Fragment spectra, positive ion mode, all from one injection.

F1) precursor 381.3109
56.0502   0.05 C3H6N+
72.0814   0.04 C4H10N+
74.0606   0.03 C3H8NO+
83.0497   0.06 C5H7O+
98.0604   0.32 C5H8NO+
107.0857   0.02
126.0552   0.03 C6H8NO2+
136.1121   0.08 C9H14N+
144.0654   0.03 C6H10NO3+
154.1226   0.05 C9H16NO+
164.1070   0.19 C10H14NO+
181.1334   0.25 C10H17N2O+
182.1177   0.06 C10H16NO2+
182.1903   0.61 C12H24N+
200.1282   0.12 C10H18NO3+
363.2999   0.08
381.3108   1.00 precursor
Annotation: Likely formula C22H40N2O3 ([M+H]+, ion C22H41N2O3+). Eluted at 4.5 min.
Chance of each structure for C22H40N2O3 [M+H]+: CC1(C)CC2(CC(C)(C)N1O)OC1(CCCCCCCCCCC1)NC2=O: 0.29; CC1(C)CC2(CC(C)(CO)N1)OC1(CCCCCCCCCCC1)NC2=O (in silico): 0.04; none of these: 0.67

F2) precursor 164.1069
69.0340   0.06 C4H5O+
91.0545   0.05 C7H7+
93.0700   0.06 C7H9+
94.0654   0.07 C6H8N+
108.0807   0.06 C7H10N+
119.0856   0.22 C9H11+
121.0647   0.05 C8H9O+
136.1119   0.21 C9H14N+
139.9822   0.07
140.9825   0.12
146.0961   0.08 C10H12N+
147.0796   0.14
162.0912   0.05
164.1071   1.00 precursor
Annotation: Composition C10H14NO+; not identified further. Eluted at 4.6 min.
Chance of each structure for C10H13NO [M+H]+: 2,3,6,7-Tetrahydro-7-methylcyclopent[b]azepin-8(1H)-one, CC1CC2=C(NCCC=C2)C1=O: 0.10; none of these: 0.90

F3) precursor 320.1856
67.0548   0.14 C5H7+
109.1016   0.16 C8H13+
120.0810   1.00 C8H10N+
166.0862   0.56 C9H12NO2+
173.1165   0.03
217.8373   0.06
217.8641   0.15
274.1800   0.04 C17H24NO2+
Annotation: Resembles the [M+H]+ spectrum of 3-hydroxynonanoyl phenylalanine (CCCCCCC(O)CC(=O)NC(Cc1ccccc1)C(=O)O, m/z 322.2013); the precursor differs by -H2. So [M+H]+ of C18H25NO4. Reads as two fewer hydrogens (one more ring or double bond). The link is tentative. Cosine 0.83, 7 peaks. Eluted at 4.8 min.

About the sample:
Organisms in the study include: Botrytis cinerea, Bacillus subtilis
Mass spectrometer: Q Exactive HF
Method: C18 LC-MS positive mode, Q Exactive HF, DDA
Title: Botrytis-Bacillus - Interaction
Repository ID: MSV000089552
